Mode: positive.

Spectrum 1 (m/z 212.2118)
94.0652 1
96.0807 7 C6H10N+ (loss of C6H16N2)
98.0960 2 C6H12N+ (loss of C6H14N2)
104.9380 1
119.0601 2
126.1275 16 C8H16N+ (loss of C4H10N2)
136.0459 1
139.1229 1
141.1385 2 C8H17N2+ (loss of C4H9N)
149.1315 1
153.1385 3 C9H17N2+ (loss of C3H9N)
166.9575 3
167.1540 36 C10H19N2+ (loss of C2H7N)
212.2118 100 C12H26N3+ (precursor)
Identity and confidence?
Likely formula C12H25N3 ([M+H]+, ion C12H26N3+). (p = 0.95). Observed at 156 s.

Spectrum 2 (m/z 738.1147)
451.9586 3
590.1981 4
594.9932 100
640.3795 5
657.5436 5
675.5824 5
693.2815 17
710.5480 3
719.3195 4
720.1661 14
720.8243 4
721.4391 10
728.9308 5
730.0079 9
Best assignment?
Unassigned. Observed at 162 s.

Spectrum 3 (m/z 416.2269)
102.0912 2
115.0389 5 C5H7O3+
123.1167 33 C9H15+
133.0857 3
145.0493 9 C6H9O4+
159.0649 4
162.0759 6 C6H12NO4+
176.0916 2
202.1071 100 C9H16NO4+
216.1227 31 C10H18NO4+
228.1226 5 C11H18NO4+ (loss of C9H16O4)
242.1384 1
284.1860 1
416.2274 14 C20H34NO8+ (precursor)
What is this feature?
Likely formula C20H33NO8 ([M+H]+, ion C20H34NO8+). (p = 0.94). Observed at 234 s.
Chance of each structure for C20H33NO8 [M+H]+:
  COC(=O)CCC(=O)OC1CC(C)(C)N(CCOC(=O)CCC(=O)O)C(C)(C)C1 (in silico): 21%
  none of these: 79%

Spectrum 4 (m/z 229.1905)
109.1010 5 C8H13+ (loss of C4H12N2O2)
121.1010 2
149.1324 10 C11H17+ (loss of CH8N2O2)
159.1168 2
166.1588 13 C11H20N+ (loss of CH5NO2)
167.1429 7 C11H19O+ (loss of CH6N2O)
177.1270 1
184.1327 2
184.1694 12 C11H22NO+ (loss of CH3NO)
194.1537 23 C12H20NO+ (loss of H2O + NH3)
195.1378 2
212.1643 100 C12H22NO2+ (loss of NH3)
213.1479 2
229.1909 8 C12H25N2O2+ (precursor)
What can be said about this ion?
The ion is C12H25N2O2+. (p = 1.00). Observed at 243 s.
Chance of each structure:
  Dodecanediamide, NC(=O)CCCCCCCCCCC(N)=O as [M+H]+: 44%
  2,9-dimethyldecanediamide, CC(CCCCCCC(C)C(N)=O)C(N)=O as [M+H]+: 6%
  azacyclotridecane-2,13-dione, O=C1CCCCCCCCCCC(=O)N1 as [M+NH4]+: 4%
  none of these: 46%

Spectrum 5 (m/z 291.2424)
152.1432 3 C10H18N+ (loss of C8H13NO)
164.1433 3 C11H18N+ (loss of C7H13NO)
176.1431 7 C12H18N+ (loss of C6H13NO)
178.1222 2
178.1587 2
190.1224 4 C12H16NO+ (loss of C6H15N)
206.0729 8
207.1489 9 C12H19N2O+ (loss of C6H12)
208.0883 14
246.2211 5 C17H28N+ (loss of CH3NO)
256.2060 3
274.1354 13
274.2161 68 C18H28NO+ (loss of NH3)
291.2429 100 C18H31N2O+ (precursor)
Identity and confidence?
The ion is C18H31N2O+. (p = 0.98). Observed at 723 s.

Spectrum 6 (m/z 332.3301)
91.0542 1
117.0697 1
119.0854 92 C9H11+
212.2368 33 C14H30N+ (loss of C9H12)
214.2520 1
290.2475 1
332.3307 100 C23H42N+ (precursor)
Which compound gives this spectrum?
The ion is C23H42N+. Class: Benzene and substituted derivatives. (p = 1.00). Observed at 806 s.

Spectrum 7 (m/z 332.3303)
91.0543 2
117.0700 1
119.0855 100 C9H11+
212.2370 23 C14H30N+ (loss of C9H12)
214.2528 4
332.3310 40 C23H42N+ (precursor)
Best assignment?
The ion is C23H42N+. Class: Benzene and substituted derivatives. (p = 1.00). Observed at 866 s.

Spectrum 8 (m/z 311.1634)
95.0854 1
109.1011 1
135.0439 57 C8H7O2+ methylenedioxybenzyl or methoxybenzoyl
147.0440 1 C9H7O2+ (loss of C11H16O)
161.0958 58 C11H13O+ from *C(=O)c1ccc(C(C)(C)C)cc1
177.0544 7 C10H9O3+ from *C(=O)CC(=O)c1ccc(OC)cc1
203.1064 3 C13H15O2+ from *C(=O)CC(=O)c1ccc(C(C)(C)C)cc1
255.1011 4 C16H15O3+ from *c1ccc(C(=O)CC(=O)c2ccc(OC)cc2)cc1
311.1638 100 C20H23O3+ (precursor)
What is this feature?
Neutral formula C20H22O3 ([M+H]+); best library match Avobenzone, SMILES c1(C(=O)CC(=O)c2ccc(C(C)(C)C)cc2)ccc(OC)cc1. (Phenylpropanoids and polyketides > Linear 1,3-diarylpropanoids). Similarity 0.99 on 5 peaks. Observed at 1230 s.

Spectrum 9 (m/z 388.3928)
91.0542 1
117.0698 2
119.0854 100 C9H11+
268.2997 40 C18H38N+ (loss of C9H12)
270.3151 2
388.3932 73 C27H50N+ (precursor)
Best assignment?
The ion is C27H50N+. Class: Benzene and substituted derivatives. (p = 1.00). Observed at 1317 s.

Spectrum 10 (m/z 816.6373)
97.1011 8 C7H13+
111.1165 7 C8H15+
117.0909 15 C6H13O2+
125.1326 3
131.0698 4
133.0856 100 C6H13O3+
175.0957 4
177.1117 22 C8H17O4+
184.0730 27 C9H12O4+•
207.9969 2
341.3036 6 C21H41O3+
395.3159 4 C24H43O4+
631.4080 2
675.4454 2
Which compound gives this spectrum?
Likely formula C42H86O13 ([M+NH4]+, ion C42H90NO13+). Class: Organooxygen compounds. (p = 0.90). Observed at 1828 s.
Chance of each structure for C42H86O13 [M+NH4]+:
  CCCCCCCCCCCCCCCCCCOCCOCCOCCOCCOCCOCCOCCOCCOCCOCCOCCOCCO: 49%
  none of these: 51%

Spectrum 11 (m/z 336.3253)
95.0855 19 C7H11+
97.1012 13 C7H13+
109.1012 19 C8H13+
114.0913 8 C6H12NO+
121.1011 9 C9H13+
123.1167 14 C9H15+
128.1069 9 C7H14NO+
135.1168 13 C10H15+
137.1323 7 C10H17+ (loss of C12H25NO)
142.1225 8 C8H16NO+ (loss of C14H26)
149.1324 10 C11H17+ (loss of C11H25NO)
301.2887 51 C22H37+ (loss of H2O + NH3)
319.2993 89 C22H39O+ (loss of NH3)
336.3257 100 C22H42NO+ (precursor)
Annotation?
The ion is C22H42NO+. (p = 0.98). Observed at 1860 s.

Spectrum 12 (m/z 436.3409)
98.9840 10
128.0344 5
139.9953 5
149.0230 100 C8H5O3+
167.0335 14 C8H7O4+
198.9649 6
202.2306 5
321.0277 6
388.3027 6
396.2094 6
Identity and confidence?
The ion is C26H46NO4+. Class: Benzene and substituted derivatives. (p = 0.95). Observed at 1908 s.
Chance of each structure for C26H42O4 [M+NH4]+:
  Dinonyl phthalate, CCCCCCCCCOC(=O)c1ccccc1C(=O)OCCCCCCCCC: 17%
  2-octadecoxycarbonylbenzoic acid, CCCCCCCCCCCCCCCCCCOC(=O)c1ccccc1C(=O)O: 8%
  Octyl decyl phthalate, CCCCCCCCCCOC(=O)c1ccccc1C(=O)OCCCCCCCC: 6%
  bis(2-ethylheptyl) benzene-1,2-dicarboxylate, CCCCCC(CC)COC(=O)c1ccccc1C(=O)OCC(CC)CCCCC: 5%
  2-(16-methylheptadecan-7-yloxycarbonyl)benzoic acid, CCCCCCC(CCCCCCCCC(C)C)OC(=O)c1ccccc1C(=O)O: 5%
  none of these: 59%

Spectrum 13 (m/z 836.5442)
95.0855 6 C7H11+
105.0698 5 C8H9+
119.0849 5 C9H11+
131.0848 5 C10H11+
184.0730 100 C5H15NO4P+
339.2890 6 C21H39O3+
341.3047 15 C21H41O3+
651.5352 24 C43H71O4+ (loss of C3H8NO6P)
653.4736 51 C34H70O9P+ (loss of C12H9NO)
695.4857 33
713.4966 5
749.4968 9
777.4675 11 C43H70O10P+ (loss of C3H9N)
793.4548 6
Which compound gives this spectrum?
Lipid PS 40:6 (C46H78NO10P, [M+H]+); chains and positions are not fixed. (p = 0.92). Observed at 1931 s.

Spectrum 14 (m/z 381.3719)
95.0855 16 C7H11+
97.1012 13 C7H13+
109.1011 16 C8H13+
111.1168 8 C8H15+
121.1009 3 C9H13+
123.1167 9 C9H15+
125.1322 2 C9H17+
135.1167 3 C10H15+
137.1322 5 C10H17+
149.1325 2 C11H17+
151.1480 2 C11H19+
163.1479 2 C12H19+
345.3510 2 C25H45+ (loss of 2 H2O)
381.3724 100 C25H49O2+ (precursor)
What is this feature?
Likely formula C25H48O2 ([M+H]+, ion C25H49O2+). (p = 0.83). Observed at 2272 s.

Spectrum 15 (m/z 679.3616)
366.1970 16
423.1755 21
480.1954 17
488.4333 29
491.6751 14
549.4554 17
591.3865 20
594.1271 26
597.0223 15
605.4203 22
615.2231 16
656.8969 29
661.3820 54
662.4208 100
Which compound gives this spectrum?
No annotation. Observed at 2352 s.

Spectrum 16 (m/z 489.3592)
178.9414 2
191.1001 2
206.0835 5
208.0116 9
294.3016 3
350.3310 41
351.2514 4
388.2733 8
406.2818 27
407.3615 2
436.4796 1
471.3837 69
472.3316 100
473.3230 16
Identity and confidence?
Unassigned. Observed at 2720 s.

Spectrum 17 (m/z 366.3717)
95.0855 30 C7H11+
97.1011 46 C7H13+
109.1011 25 C8H13+
111.1168 29 C8H15+
114.0912 28 C6H12NO+
121.1010 20 C9H13+
128.1068 22 C7H14NO+
135.1166 29 C10H15+
144.0653 20
149.1323 25 C11H17+
186.0757 30
331.3355 53 C24H43+ (loss of H2O + NH3)
349.3461 49 C24H45O+ (loss of NH3)
366.3724 100 C24H48NO+ (precursor)
Identity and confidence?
Likely formula C24H47NO ([M+H]+, ion C24H48NO+). Class: Fatty Acyls. (p = 0.96). Observed at 2730 s.

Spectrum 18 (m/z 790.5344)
341.2775 10
365.2622 9
370.3025 5
392.3147 6 C24H42NO3+
399.2134 28 C17H36O8P+
509.1031 6
648.4526 7
649.5162 100
667.5421 7
692.6609 7
729.6384 6
747.4653 18
772.6083 81
773.9974 4
Identity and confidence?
PE 40:7, C45H76NO8P, [M+H]+; phosphatidylethanolamine by its class-specific fragments. Observed at 2778 s.

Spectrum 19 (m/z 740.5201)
91.0542 34 C7H7+
93.0698 21 C7H9+
95.0855 51 C7H11+
105.0698 28 C8H9+
109.1011 30 C8H13+
119.0854 37 C9H11+
121.1011 14 C9H13+
123.1166 15 C9H15+
131.0853 13 C10H11+
133.1010 27 C10H13+
203.1791 21 C15H23+
313.2733 100 C19H37O3+
330.2785 13 C22H36NO+
599.5026 19 C39H67O4+ (loss of C2H8NO4P)
Annotation?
Lipid PE 36:4 (C41H74NO8P, [M+H]+); chains and positions are not fixed. (p = 0.97). Observed at 3153 s.

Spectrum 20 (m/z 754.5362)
91.0542 44 C7H7+
93.0698 29 C7H9+
95.0855 71 C7H11+
97.1011 20 C7H13+
105.0698 39 C8H9+
109.1011 40 C8H13+
117.0698 18 C9H9+
119.0854 49 C9H11+
123.1166 18 C9H15+
131.0852 18 C10H11+
133.1010 33 C10H13+
203.1792 24 C15H23+
327.2889 100 C20H39O3+
330.2783 18 C22H36NO+
What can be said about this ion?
Likely formula C42H76NO8P ([M+H]+, ion C42H77NO8P+). Class: Glycerophospholipids. (p = 0.97). Observed at 3283 s.

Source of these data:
Organism or sample type: Mus musculus
Instrument: LTQ Orbitrap Velos
Preparation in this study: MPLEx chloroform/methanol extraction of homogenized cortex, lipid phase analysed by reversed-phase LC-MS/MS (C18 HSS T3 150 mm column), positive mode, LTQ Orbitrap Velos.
Sample metadata: material: brain cortex; treatment: wild-type West Nile virus; strain: C57BL/6J; extract: MPLEx chloroform/methanol, lipid phase; method: LC-MS/MS lipidomics, positive mode, C18 150 mm; time: 1 days
Dataset: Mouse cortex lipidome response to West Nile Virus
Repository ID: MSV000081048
